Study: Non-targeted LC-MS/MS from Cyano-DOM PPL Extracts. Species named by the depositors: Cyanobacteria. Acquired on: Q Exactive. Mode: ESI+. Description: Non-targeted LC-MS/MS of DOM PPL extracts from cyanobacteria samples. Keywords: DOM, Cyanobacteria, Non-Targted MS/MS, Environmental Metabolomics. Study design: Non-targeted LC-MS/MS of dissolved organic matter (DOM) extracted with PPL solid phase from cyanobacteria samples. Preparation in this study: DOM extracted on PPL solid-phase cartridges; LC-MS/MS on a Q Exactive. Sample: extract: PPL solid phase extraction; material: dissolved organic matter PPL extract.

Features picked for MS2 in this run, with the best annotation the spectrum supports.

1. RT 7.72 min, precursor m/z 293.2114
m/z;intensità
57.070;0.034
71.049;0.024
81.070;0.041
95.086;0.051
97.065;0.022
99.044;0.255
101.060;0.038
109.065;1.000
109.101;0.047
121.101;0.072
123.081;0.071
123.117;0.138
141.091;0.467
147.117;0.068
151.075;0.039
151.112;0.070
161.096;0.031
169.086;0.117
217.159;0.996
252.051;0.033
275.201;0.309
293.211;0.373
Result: Composition C18H29O3+; not identified further.
Peak assignments: 81.070: C6H9+; 95.086: C7H11+; 99.044: C5H7O2+; 109.065: C7H9O+; 109.101: C8H13+; 121.101: C9H13+; 123.117: C9H15+; 141.091: C8H13O2+; 147.117: C11H15+; 151.112: C10H15O+; 169.086: C9H13O3+; 217.159: C15H21O+; 275.201: C18H27O2+; 293.211: precursor

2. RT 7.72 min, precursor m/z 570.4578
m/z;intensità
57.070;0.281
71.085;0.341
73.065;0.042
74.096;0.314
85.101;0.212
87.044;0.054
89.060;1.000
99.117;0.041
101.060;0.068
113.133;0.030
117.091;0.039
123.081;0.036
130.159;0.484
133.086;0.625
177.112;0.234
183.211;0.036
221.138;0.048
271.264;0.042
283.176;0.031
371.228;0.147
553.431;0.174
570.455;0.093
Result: Composition C29H64NO9+; not identified further. Class: Organooxygen compounds.
Peak assignments: 57.070: C4H9+; 71.085: C5H11+; 73.065: C4H9O+; 85.101: C6H13+; 87.044: C4H7O2+; 89.060: C4H9O2+; 99.117: C7H15+; 101.060: C5H9O2+; 133.086: C6H13O3+; 177.112: C8H17O4+; 221.138: C10H21O5+; 271.264: C17H35O2+; 371.228: C16H35O9+; 553.431: C29H61O9+; 570.455: precursor

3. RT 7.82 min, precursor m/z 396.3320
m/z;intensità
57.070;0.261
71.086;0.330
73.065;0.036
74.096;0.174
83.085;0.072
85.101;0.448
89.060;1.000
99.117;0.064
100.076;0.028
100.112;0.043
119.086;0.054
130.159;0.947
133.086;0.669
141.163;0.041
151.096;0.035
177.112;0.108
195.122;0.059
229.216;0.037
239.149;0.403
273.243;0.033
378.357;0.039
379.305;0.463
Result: Composition C20H46NO6+; not identified further. Class: Organooxygen compounds.
Peak assignments: 57.070: C4H9+; 71.086: C5H11+; 83.085: C6H11+; 85.101: C6H13+; 89.060: C4H9O2+; 99.117: C7H15+; 119.086: C9H11+; 133.086: C6H13O3+; 141.163: C10H21+; 177.112: C8H17O4+; 195.122: C8H19O5+; 239.149: C10H23O6+; 379.305: C20H43O6+

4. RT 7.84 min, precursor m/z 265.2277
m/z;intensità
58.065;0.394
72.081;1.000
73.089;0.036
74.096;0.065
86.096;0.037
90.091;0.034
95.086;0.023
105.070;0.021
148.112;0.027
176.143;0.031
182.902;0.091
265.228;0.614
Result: Composition C16H29N2O+; not identified further.
Peak assignments: 58.065: C3H8N+; 72.081: C4H10N+; 74.096: C4H12N+; 265.228: precursor

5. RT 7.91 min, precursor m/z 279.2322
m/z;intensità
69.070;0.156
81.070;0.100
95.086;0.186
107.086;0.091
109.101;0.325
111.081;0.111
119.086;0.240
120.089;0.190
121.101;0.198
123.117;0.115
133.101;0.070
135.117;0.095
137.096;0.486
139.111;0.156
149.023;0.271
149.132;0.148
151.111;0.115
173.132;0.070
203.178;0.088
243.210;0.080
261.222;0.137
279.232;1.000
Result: Composition C18H31O2+; not identified further.
Peak assignments: 69.070: C5H9+; 81.070: C6H9+; 95.086: C7H11+; 107.086: C8H11+; 109.101: C8H13+; 111.081: C7H11O+; 119.086: C9H11+; 121.101: C9H13+; 123.117: C9H15+; 133.101: C10H13+; 135.117: C10H15+; 137.096: C9H13O+; 139.111: C9H15O+; 149.132: C11H17+; 151.111: C10H15O+; 243.210: C18H27+; 261.222: C18H29O+; 279.232: precursor

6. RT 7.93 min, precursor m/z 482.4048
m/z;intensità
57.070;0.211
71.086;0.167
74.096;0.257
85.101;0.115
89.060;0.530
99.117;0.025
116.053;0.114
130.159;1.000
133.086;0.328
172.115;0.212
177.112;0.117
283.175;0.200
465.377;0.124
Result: Composition C25H56NO7+; not identified further. Class: Organooxygen compounds.
Peak assignments: 57.070: C4H9+; 71.086: C5H11+; 85.101: C6H13+; 283.175: C12H27O7+; 465.377: C25H53O7+

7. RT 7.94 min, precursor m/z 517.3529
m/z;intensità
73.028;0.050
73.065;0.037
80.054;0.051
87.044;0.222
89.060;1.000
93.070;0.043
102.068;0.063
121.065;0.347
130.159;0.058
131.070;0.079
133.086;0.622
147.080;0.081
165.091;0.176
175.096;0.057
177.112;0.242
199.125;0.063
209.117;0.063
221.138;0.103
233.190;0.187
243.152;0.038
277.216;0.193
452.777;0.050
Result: Ion C31H49O6+, likely [M+H]+ of C31H48O6; structure open.
Peak assignments: 73.028: C3H5O2+; 87.044: C4H7O2+; 93.070: C7H9+; 121.065: C8H9O+; 131.070: C6H11O3+; 147.080: C10H11O+; 165.091: C10H13O2+; 175.096: C8H15O4+; 209.117: C12H17O3+; 233.190: C16H25O+; 277.216: C18H29O2+

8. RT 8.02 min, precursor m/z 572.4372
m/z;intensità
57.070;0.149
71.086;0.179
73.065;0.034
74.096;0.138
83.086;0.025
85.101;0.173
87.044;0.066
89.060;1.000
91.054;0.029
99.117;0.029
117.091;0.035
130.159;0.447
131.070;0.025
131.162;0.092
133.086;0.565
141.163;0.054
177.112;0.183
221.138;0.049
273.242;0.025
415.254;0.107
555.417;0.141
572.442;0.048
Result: Composition C28H62NO10+; not identified further. Class: Organooxygen compounds.
Peak assignments: 57.070: C4H9+; 71.086: C5H11+; 85.101: C6H13+; 87.044: C4H7O2+; 89.060: C4H9O2+; 133.086: C6H13O3+; 141.163: C10H21+; 177.112: C8H17O4+; 221.138: C10H21O5+; 415.254: C18H39O10+; 572.442: precursor

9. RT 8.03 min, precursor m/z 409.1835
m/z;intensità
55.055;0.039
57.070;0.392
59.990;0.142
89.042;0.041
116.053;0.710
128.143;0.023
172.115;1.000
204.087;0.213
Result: No confident match or formula.

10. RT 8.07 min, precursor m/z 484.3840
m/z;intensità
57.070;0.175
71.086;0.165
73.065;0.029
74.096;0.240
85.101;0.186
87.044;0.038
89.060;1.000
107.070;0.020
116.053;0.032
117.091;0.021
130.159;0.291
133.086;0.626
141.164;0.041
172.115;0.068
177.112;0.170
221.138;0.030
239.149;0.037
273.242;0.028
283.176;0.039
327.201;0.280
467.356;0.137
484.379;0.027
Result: Composition C24H54NO8+; not identified further. Class: Organooxygen compounds.
Peak assignments: 57.070: C4H9+; 71.086: C5H11+; 85.101: C6H13+; 89.060: C4H9O2+; 133.086: C6H13O3+; 141.164: C10H21+; 177.112: C8H17O4+; 327.201: C14H31O8+; 467.356: C24H51O8+; 484.379: precursor

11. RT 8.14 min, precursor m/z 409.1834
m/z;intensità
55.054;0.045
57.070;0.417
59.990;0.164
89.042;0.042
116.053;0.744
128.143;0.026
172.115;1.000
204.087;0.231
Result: Not annotated.

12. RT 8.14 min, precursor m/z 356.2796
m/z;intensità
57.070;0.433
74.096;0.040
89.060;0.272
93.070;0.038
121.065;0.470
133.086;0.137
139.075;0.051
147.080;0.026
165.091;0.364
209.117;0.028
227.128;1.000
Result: Composition C20H38NO4+; not identified further. Class: Benzene and substituted derivatives.
Peak assignments: 57.070: C4H9+; 121.065: C8H9O+; 139.075: C8H11O2+; 165.091: C10H13O2+; 227.128: C12H19O4+

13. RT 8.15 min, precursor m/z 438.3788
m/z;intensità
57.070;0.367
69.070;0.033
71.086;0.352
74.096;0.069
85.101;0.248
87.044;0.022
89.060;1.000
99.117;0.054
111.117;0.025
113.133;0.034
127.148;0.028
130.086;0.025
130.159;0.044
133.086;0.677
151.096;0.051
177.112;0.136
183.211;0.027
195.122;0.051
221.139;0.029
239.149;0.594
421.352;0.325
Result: Ion C23H52NO6+, likely [M+NH4]+ of C23H48O6; structure open. Class: Organooxygen compounds.
Chance of each structure for C23H48O6 [M+NH4]+: 0.30 2-[2-[2-[2-(2-tridecoxyethoxy)ethoxy]ethoxy]ethoxy]ethanol, CCCCCCCCCCCCCOCCOCCOCCOCCOCCO; 0.70 none of these
Peak assignments: 57.070: C4H9+; 71.086: C5H11+; 85.101: C6H13+; 99.117: C7H15+; 151.096: C6H15O4+; 195.122: C8H19O5+; 239.149: C10H23O6+; 421.352: C23H49O6+

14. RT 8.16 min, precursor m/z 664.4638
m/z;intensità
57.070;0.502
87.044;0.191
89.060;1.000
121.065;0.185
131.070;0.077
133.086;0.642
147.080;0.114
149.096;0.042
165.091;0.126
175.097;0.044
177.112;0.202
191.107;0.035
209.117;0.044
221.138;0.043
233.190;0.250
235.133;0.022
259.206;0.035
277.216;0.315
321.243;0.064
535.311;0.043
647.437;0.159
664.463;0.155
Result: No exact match. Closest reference: Nonoxynol-9, CCCCCCCCCc1ccc(OCCOCCOCCOCCOCCOCCOCCOCCOCCO)cc1 ([M+NH4]+ 634.4525), shifted by +30.0106 (+CH2O). Ion C34H66NO11+, neutral C34H62O11. The link is tentative.
Peak assignments: 57.070: C4H9+; 87.044: C4H7O2+; 89.060: C4H9O2+; 121.065: C8H9O+; 131.070: C6H11O3+; 133.086: C6H13O3+; 147.080: C10H11O+; 149.096: C10H13O+; 165.091: C10H13O2+; 175.097: C8H15O4+; 177.112: C8H17O4+; 191.107: C12H15O2+; 209.117: C12H17O3+; 221.138: C10H21O5+; 277.216: C18H29O2+; 321.243: C20H33O3+; 647.437: C34H63O11+; 664.463: precursor

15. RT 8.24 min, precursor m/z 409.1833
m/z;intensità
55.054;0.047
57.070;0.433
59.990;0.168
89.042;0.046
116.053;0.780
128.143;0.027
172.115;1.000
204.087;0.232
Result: No confident match or formula.

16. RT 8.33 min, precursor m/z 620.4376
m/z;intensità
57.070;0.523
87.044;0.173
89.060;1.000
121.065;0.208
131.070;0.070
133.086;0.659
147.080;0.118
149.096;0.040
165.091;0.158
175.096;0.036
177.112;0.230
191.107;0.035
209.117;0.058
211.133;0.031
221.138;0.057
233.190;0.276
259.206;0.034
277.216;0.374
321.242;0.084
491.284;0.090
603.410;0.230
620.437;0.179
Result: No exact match. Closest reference: Nonoxynol-9, CCCCCCCCCc1ccc(OCCOCCOCCOCCOCCOCCOCCOCCOCCO)cc1 ([M+NH4]+ 634.4525), shifted by -14.0157 (-CH2). Likely C32H58O10, observed as [M+NH4]+. Suggests one CH2 fewer (demethylated form or lower homolog).
Peak assignments: 57.070: C4H9+; 87.044: C4H7O2+; 89.060: C4H9O2+; 121.065: C8H9O+; 131.070: C6H11O3+; 133.086: C6H13O3+; 147.080: C10H11O+; 149.096: C10H13O+; 165.091: C10H13O2+; 175.096: C8H15O4+; 177.112: C8H17O4+; 191.107: C12H15O2+; 209.117: C12H17O3+; 211.133: C12H19O3+; 221.138: C10H21O5+; 233.190: C16H25O+; 259.206: C18H27O+; 277.216: C18H29O2+; 321.242: C20H33O3+; 491.284: C24H43O10+; 603.410: C32H59O10+; 620.437: precursor

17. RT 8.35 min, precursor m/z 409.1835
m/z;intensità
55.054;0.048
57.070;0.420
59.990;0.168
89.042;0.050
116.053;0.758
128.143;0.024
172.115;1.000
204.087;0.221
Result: No annotation.

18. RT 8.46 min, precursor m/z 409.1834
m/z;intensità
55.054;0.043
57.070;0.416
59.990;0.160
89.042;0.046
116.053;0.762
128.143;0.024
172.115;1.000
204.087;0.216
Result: No annotation.

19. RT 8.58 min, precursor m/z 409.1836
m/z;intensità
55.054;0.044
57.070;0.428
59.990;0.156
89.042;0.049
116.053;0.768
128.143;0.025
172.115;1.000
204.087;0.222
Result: No annotation.

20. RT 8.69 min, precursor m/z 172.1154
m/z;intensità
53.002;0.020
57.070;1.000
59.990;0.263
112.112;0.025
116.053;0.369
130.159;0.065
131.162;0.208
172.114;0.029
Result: Ion C9H18NS+, likely [M+H]+ of C9H17NS; structure open.
Chance of each structure for C9H17NS [M+H]+: 0.14 1-isothiocyanato-2,4,4-trimethylpentane, CC(CN=C=S)CC(C)(C)C; 0.07 CC(C)CCCCCN=C=S (in silico); 0.05 1-isothiocyanatooctane, CCCCCCCCN=C=S; 0.74 none of these
Peak assignments: 57.070: C4H9+; 59.990: CH2NS+; 116.053: C5H10NS+; 172.114: precursor

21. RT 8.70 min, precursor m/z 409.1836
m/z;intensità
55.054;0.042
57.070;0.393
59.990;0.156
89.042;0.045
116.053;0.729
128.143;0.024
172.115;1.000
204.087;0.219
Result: No annotation.

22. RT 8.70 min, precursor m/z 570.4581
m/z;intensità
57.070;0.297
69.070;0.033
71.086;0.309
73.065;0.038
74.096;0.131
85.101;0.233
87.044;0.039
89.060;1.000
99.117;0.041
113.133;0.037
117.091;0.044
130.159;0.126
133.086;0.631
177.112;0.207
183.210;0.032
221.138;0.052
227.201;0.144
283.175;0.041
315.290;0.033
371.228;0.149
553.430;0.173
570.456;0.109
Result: Composition C29H64NO9+; not identified further. Class: Organooxygen compounds.
Peak assignments: 57.070: C4H9+; 71.086: C5H11+; 85.101: C6H13+; 89.060: C4H9O2+; 99.117: C7H15+; 117.091: C6H13O2+; 133.086: C6H13O3+; 177.112: C8H17O4+; 221.138: C10H21O5+; 227.201: C14H27O2+; 283.175: C12H27O7+; 371.228: C16H35O9+; 553.430: C29H61O9+; 570.456: precursor

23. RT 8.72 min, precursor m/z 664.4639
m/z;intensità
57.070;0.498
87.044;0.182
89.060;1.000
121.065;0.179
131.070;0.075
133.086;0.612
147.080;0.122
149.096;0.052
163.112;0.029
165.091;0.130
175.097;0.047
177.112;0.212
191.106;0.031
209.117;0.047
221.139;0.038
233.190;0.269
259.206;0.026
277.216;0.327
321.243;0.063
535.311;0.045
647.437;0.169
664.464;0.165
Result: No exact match. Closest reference: Nonoxynol-9, CCCCCCCCCc1ccc(OCCOCCOCCOCCOCCOCCOCCOCCOCCO)cc1 ([M+NH4]+ 634.4525), shifted by +30.0106 (+CH2O). That gives C34H62O11 ([M+NH4]+). The link is tentative.
Peak assignments: 57.070: C4H9+; 87.044: C4H7O2+; 89.060: C4H9O2+; 121.065: C8H9O+; 131.070: C6H11O3+; 133.086: C6H13O3+; 147.080: C10H11O+; 149.096: C10H13O+; 163.112: C11H15O+; 165.091: C10H13O2+; 175.097: C8H15O4+; 177.112: C8H17O4+; 191.106: C12H15O2+; 209.117: C12H17O3+; 221.139: C10H21O5+; 277.216: C18H29O2+; 321.243: C20H33O3+; 647.437: C34H63O11+; 664.464: precursor

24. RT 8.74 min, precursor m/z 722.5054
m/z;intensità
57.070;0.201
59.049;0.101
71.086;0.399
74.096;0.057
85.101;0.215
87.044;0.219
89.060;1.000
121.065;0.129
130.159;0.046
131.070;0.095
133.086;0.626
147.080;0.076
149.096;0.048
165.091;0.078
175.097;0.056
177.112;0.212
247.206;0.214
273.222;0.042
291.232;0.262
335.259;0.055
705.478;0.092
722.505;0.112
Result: Composition C37H72NO12+; not identified further. Class: Phenol ethers.
Peak assignments: 57.070: C4H9+; 59.049: C3H7O+; 71.086: C5H11+; 85.101: C6H13+; 87.044: C4H7O2+; 89.060: C4H9O2+; 121.065: C8H9O+; 131.070: C6H11O3+; 133.086: C6H13O3+; 147.080: C10H11O+; 149.096: C10H13O+; 165.091: C10H13O2+; 175.097: C8H15O4+; 177.112: C8H17O4+; 247.206: C17H27O+; 273.222: C19H29O+; 291.232: C19H31O2+; 335.259: C21H35O3+; 705.478: C37H69O12+; 722.505: precursor

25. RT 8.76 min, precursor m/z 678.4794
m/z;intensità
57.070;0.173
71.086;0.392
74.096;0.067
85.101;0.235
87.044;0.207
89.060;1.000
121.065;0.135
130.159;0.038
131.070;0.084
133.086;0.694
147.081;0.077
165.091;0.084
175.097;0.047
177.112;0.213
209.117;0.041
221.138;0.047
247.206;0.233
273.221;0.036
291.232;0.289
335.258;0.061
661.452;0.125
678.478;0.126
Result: Composition C35H68NO11+; not identified further.
Peak assignments: 57.070: C4H9+; 71.086: C5H11+; 85.101: C6H13+; 87.044: C4H7O2+; 89.060: C4H9O2+; 121.065: C8H9O+; 131.070: C6H11O3+; 133.086: C6H13O3+; 147.081: C10H11O+; 165.091: C10H13O2+; 175.097: C8H15O4+; 177.112: C8H17O4+; 209.117: C12H17O3+; 221.138: C10H21O5+; 247.206: C17H27O+; 291.232: C19H31O2+; 335.258: C21H35O3+; 661.452: C35H65O11+; 678.478: precursor
